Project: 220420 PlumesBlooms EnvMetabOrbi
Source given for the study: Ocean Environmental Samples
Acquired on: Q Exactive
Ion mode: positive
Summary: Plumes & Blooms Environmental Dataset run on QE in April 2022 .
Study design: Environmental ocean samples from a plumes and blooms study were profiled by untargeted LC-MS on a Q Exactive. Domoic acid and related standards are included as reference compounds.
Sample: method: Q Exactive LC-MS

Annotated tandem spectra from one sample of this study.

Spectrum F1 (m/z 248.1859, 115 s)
w below 10%: 81.070 [C6H9+]	83.049 [C5H7O+]	83.086 [C6H11+]	97.101 [C7H13+]	107.085 [C8H11+]	121.065	123.079	124.087	125.090	125.097 [C8H13O+]	125.104	139.076	153.091	167.070	195.102	213.078	224.928	230.175 [C12H24NO3+]
m 10-30%: 88.076 [C4H10NO+]	106.086 [C4H12NO2+]
s above 30% of base peak: 248.186 [precursor]
What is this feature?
C12H26NO4+; most likely C12H25NO4 as [M+H]+. No structure assigned. Class: Fatty Acyls. Confidence 0.95.
Ranked candidates for C12H25NO4 [M+H]+: O=C(CCCCCCCO)N(CCO)CCO (in silico) (0.10) | O=C(CCCCCCCO)OCCNCCO (in silico) (0.04) | none of these (0.86)

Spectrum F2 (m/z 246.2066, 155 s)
w below 10%: 81.070 [C6H9+]	83.086 [C6H11+]	88.076 [C4H10NO+]	95.086 [C7H11+]	105.070 [C8H9+]	109.065 [C7H9O+]	123.080	123.117 [C9H15+]	125.060 [C7H9O2+]	133.065	141.127 [C9H17O+]	151.075	153.055	165.091	169.086	183.102	193.086	211.096	229.107
m 10-30%: 106.086 [C4H12NO2+]	228.196 [C13H26NO2+]
s above 30% of base peak: 246.207 [precursor]
Best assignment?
C13H28NO3+; most likely C13H27NO3 as [M+H]+. No structure assigned. Confidence 0.74.

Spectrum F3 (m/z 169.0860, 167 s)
w below 10%: 79.055 [C6H7+]	89.060	93.070	95.049	95.086 [C7H11+]	99.081	100.112	107.026	107.086	109.101	124.112	125.108	127.075 [C7H11O2+]	140.131	141.091	146.030	151.076 [C9H11O2+]	169.086 [precursor]
m 10-30%: 111.044 [C6H7O2+]
s above 30% of base peak: 81.070 [C6H9+]	109.065 [C7H9O+]	123.081
Annotation?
Composition C9H13O3+; not identified further. Confidence 1.00.

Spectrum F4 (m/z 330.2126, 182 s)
w below 10%: 89.060 [C4H9O2+]	95.049	103.076	109.065 [C7H9O+]	113.060	121.086	131.071 [C6H11O3+]	133.086	135.081	153.091 [C9H13O2+]	157.086	163.096	189.128	195.123	207.122	207.139	225.149	263.149 [C12H23O6+]	294.207	312.216
m 10-30%: 175.097 [C8H15O4+]
s above 30% of base peak: 87.044 [C4H7O2+]
What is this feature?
Composition C13H32NO8+; not identified further. This ion alone may not settle the call. Confidence 0.92.

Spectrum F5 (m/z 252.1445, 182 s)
w below 10%: 175.096	177.112
m 10-30%: 103.075 [C5H11O2+]	147.065 [C6H11O4+]
s above 30% of base peak: 87.044 [C4H7O2+]	89.060 [C4H9O2+]	103.039 [C4H7O3+]	121.086 [C5H13O3+]	131.070 [C6H11O3+]	133.086 [C6H13O3+]	207.123 [C9H19O5+]	235.118 [C10H19O6+]
What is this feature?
Composition C10H22NO6+; not identified further. Confidence 0.98.

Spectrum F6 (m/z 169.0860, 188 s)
w below 10%: 79.055 [C6H7+]	85.065	95.049	95.086 [C7H11+]	99.044	99.080	100.112	107.086	109.101	124.112	125.107	128.019	140.131	141.091 [C8H13O2+]	146.030	151.076 [C9H11O2+]
m 10-30%: 111.044 [C6H7O2+]	127.076 [C7H11O2+]	169.086 [precursor]
s above 30% of base peak: 81.070 [C6H9+]	109.065 [C7H9O+]	123.081
Identity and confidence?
Composition C9H13O3+; not identified further. Confidence 1.00.

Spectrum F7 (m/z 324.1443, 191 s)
w below 10%: 97.065	151.039	163.076	181.086	191.070 [C11H11O3+]	233.082	261.076 [C14H13O5+]	289.144	307.156	307.188
m 10-30%: 111.044 [C6H7O2+]	219.066 [C12H11O4+]	221.045 [C11H9O5+]
s above 30% of base peak: 279.087 [C14H15O6+]
Best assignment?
Tentative composition C16H22NO6+. Confidence 0.83.

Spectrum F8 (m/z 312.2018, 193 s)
w below 10%: 87.044 [C4H7O2+]	99.044 [C5H7O2+]	106.086	151.075 [C9H11O2+]	177.112 [C8H17O4+]	189.076	189.127	207.138	239.147	254.110	295.118
m 10-30%: 117.055 [C5H9O3+]	195.122 [C8H19O5+]	267.145 [C11H23O7+]	277.128	294.208	295.176 [C13H27O7+]
s above 30% of base peak: 89.060 [C4H9O2+]	101.060 [C5H9O2+]	133.086 [C6H13O3+]	145.050 [C6H9O4+]	145.086 [C7H13O3+]
Identity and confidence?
C13H30NO7+; most likely C13H26O7 as [M+NH4]+. No structure assigned. Confidence 0.95.
Ranked candidates for C13H26O7 [M+NH4]+: CCOC(=O)CCOCCOCCOCCOCCO (0.48) | none of these (0.52)

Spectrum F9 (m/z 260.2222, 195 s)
w below 10%: 81.070 [C6H9+]	83.086 [C6H11+]	88.076 [C4H10NO+]	95.086 [C7H11+]	97.065 [C6H9O+]	97.101 [C7H13+]	109.101 [C8H13+]	123.080	137.096 [C9H13O+]	137.133 [C10H17+]	139.075 [C8H11O2+]	161.096	167.070	179.107	197.118	207.102	225.112	242.175	243.123
m 10-30%: 106.086 [C4H12NO2+]	242.212 [C14H28NO2+]
s above 30% of base peak: 260.222 [precursor]
Annotation?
Composition C14H30NO3+; not identified further. Confidence 0.99.

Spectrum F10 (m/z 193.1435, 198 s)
w below 10%: 81.070	99.081 [C6H11O+]	105.070 [C8H9+]	107.086 [C8H11+]	107.960	115.076 [C6H11O2+]	119.086	123.081	133.065	133.101	135.081	147.117	157.810	175.075	184.177
m 10-30%: 147.081	151.075
s above 30% of base peak: 117.091 [C6H13O2+]
Best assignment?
C9H21O4+; most likely C9H20O4 as [M+H]+. No structure assigned. Class: Organooxygen compounds. Confidence 0.96.

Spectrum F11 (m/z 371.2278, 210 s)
w below 10%: 87.044 [C4H7O2+]	112.097	139.074	147.065 [C6H11O4+]	339.409
m 10-30%: 80.948	177.112 [C8H17O4+ (*CCOCCOCCOCCO)]
s above 30% of base peak: 89.060 [C4H9O2+ (*CCOCCO)]	133.086 [C6H13O3+ (*CCOCCOCCO)]
Best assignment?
[M+H]+ of C16H34O9: Octaethylene glycol, OCCOCCOCCOCCOCCOCCOCCOCCO. Class: Organooxygen compounds. Confidence 0.91.
Ranked candidates for C16H34O9 [M+H]+: Octaethylene glycol, OCCOCCOCCOCCOCCOCCOCCOCCO (0.91) | none of these (0.09)

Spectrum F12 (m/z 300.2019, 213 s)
w below 10%: 107.071	163.097 [C7H15O4+]	165.112 [C7H17O4+]	177.091	193.108	205.085	219.103	219.122 [C10H19O5+]	221.138	265.109	282.207	283.119	283.175
m 10-30%: 103.076 [C5H11O2+]	177.112	251.149 [C11H23O6+]	269.160 [C11H25O7+]
s above 30% of base peak: 87.044 [C4H7O2+]	89.060 [C4H9O2+]	131.070 [C6H11O3+]	133.086 [C6H13O3+]	175.097
Best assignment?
C12H30NO7+; most likely C12H26O7 as [M+NH4]+. No structure assigned. Class: Organooxygen compounds. Confidence 0.98.
Ranked candidates for C12H26O7 [M+NH4]+: COC(COCCOCCOCCOCCO)OC (0.27) | none of these (0.73)

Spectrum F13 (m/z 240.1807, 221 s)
w below 10%: 89.060 [C4H9O2+ (*COCCOC)]	133.086	195.123
m 10-30%: 147.102 [C7H15O3+ (*CCOCCOCCOC)]	223.154 [C10H23O5+]
s above 30% of base peak: 103.076 [C5H11O2+ (*CCOCCOC)]
What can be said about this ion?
[M+NH4]+ of C10H22O5: Tetraglyme, COCCOCCOCCOCCOC. Class: Organooxygen compounds. Confidence 0.97.
Ranked candidates for C10H22O5 [M+NH4]+: Tetraglyme, COCCOCCOCCOCCOC (0.97) | none of these (0.03)

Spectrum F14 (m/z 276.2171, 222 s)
w below 10%: 95.086 [C7H11+]	97.065 [C6H9O+]	107.086 [C8H11+]	109.101 [C8H13+]	111.081 [C7H11O+]	123.081	135.117 [C10H15+]	137.096 [C9H13O+]	153.128	155.071	155.107	163.076	173.118 [C9H17O3+]	201.075	213.148 [C12H21O3+]	241.107	258.207 [C14H28NO3+]
m 10-30%: 88.076 [C4H10NO+]	106.086 [C4H12NO2+]	115.076 [C6H11O2+]	139.076 [C8H11O2+]
s above 30% of base peak: 276.217 [precursor]
Best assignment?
Tentative composition C14H30NO4+. Confidence 0.75.

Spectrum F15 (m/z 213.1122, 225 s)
w below 10%: 79.055	88.076	91.054	95.049	97.065	99.044	105.070	111.080	121.101	125.096	131.086	167.107 [C10H15O2+]	195.102 [C11H15O3+]	213.113 [precursor]
m 10-30%: 93.070 [C7H9+]	135.081 [C9H11O+]	137.060 [C8H9O2+]	149.096 [C10H13O+]	177.091 [C11H13O2+]
s above 30% of base peak: 107.086 [C8H11+]	109.065 [C7H9O+]	153.091 [C9H13O2+]
Best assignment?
Composition C11H17O4+; not identified further. Confidence 1.00.

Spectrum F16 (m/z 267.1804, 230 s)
w below 10%: 80.948	95.049 [C6H7O+]	123.080	147.117 [C11H15+]	161.117 [C8H17O3+]	165.091 [C10H13O2+]	175.112	177.111	179.106 [C11H15O2+]	191.071	203.107	207.102	221.118	249.150
m 10-30%: 111.044 [C6H7O2+]	189.092	207.138	249.112	267.182 [precursor]
s above 30% of base peak: 89.060 [C4H9O2+]	117.091 [C6H13O2+]	133.086 [C6H13O3+]
Best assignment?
C12H27O6+; most likely C12H26O6 as [M+H]+. No structure assigned. Class: Organooxygen compounds. Confidence 0.91.
Ranked candidates for C12H26O6 [M+H]+: 3,6,9,12,15-Pentaoxaheptadecan-1-ol, CCOCCOCCOCCOCCOCCO (0.35) | none of these (0.65)

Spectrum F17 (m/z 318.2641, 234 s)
w below 10%: 81.070 [C6H9+]	95.086 [C7H11+]	99.044 [C5H7O2+]	109.065	109.101 [C8H13+]	121.101	137.096 [C9H13O+]	155.107 [C9H15O2+]	165.092	169.086 [C9H13O3+]	179.107	199.133
m 10-30%: 88.076 [C4H10NO+]	97.065 [C6H9O+]	101.060 [C5H9O2+]	106.087 [C4H12NO2+]	123.081	139.076 [C8H11O2+]	197.118	282.243 [C17H32NO2+]
s above 30% of base peak: 300.254 [C17H34NO3+]	318.264 [precursor]
Annotation?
C17H36NO4+; most likely C17H35NO4 as [M+H]+. No structure assigned. Confidence 0.81.

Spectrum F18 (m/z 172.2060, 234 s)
w below 10%: 84.960	89.940	100.112 [C6H14N+]	101.116	107.950	109.101	116.144 [C7H18N+]	128.143	130.967	143.150	148.977	154.123	155.107
m 10-30%: 130.159 [C8H20N+]
s above 30% of base peak: 172.206 [precursor]
Best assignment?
C11H26N+; most likely C11H25N as [M+H]+. No structure assigned. Class: Organonitrogen compounds. Confidence 0.94.
Ranked candidates for C11H25N [M+H]+: Iproheptine, CC(C)CCCC(C)NC(C)C (0.17) | N-propan-2-yloctan-1-amine, CCCCCCCCNC(C)C (0.03) | none of these (0.80)

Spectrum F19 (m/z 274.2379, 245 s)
w below 10%: 81.070 [C6H9+]	83.086 [C6H11+]	88.076 [C4H10NO+]	95.086 [C7H11+]	97.065 [C6H9O+]	107.085 [C8H11+]	109.102 [C8H13+]	111.080 [C7H11O+]	116.071 [C5H10NO2+]	123.080	125.060 [C7H9O2+]	179.106	181.086	193.122	199.097	221.118	238.217 [C15H28NO+]	239.129	256.193
m 10-30%: 106.086 [C4H12NO2+]
s above 30% of base peak: 256.227 [C15H30NO2+]	274.238 [precursor]
What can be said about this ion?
Composition C15H32NO3+; not identified further. Confidence 1.00.

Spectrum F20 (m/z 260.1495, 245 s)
w below 10%: 109.101 [C8H13+]	121.065 [C8H9O+]	135.044 [C8H7O2+]	153.055	165.092 [C10H13O2+]	169.086 [C9H13O3+]	199.133 [C11H19O3+]
m 10-30%: 88.076	97.065 [C6H9O+]	106.086	109.065 [C7H9O+]	123.081	137.096 [C9H13O+]	183.102 [C10H15O3+]	197.118 [C11H17O3+]	207.102 [C12H15O3+]
s above 30% of base peak: 99.044 [C5H7O2+]	167.071 [C9H11O3+]	179.107 [C11H15O2+]	185.081 [C9H13O4+]	225.112 [C12H17O4+]	243.123 [C12H19O5+]
Identity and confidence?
Composition C12H22NO5+; not identified further. Confidence 1.00.
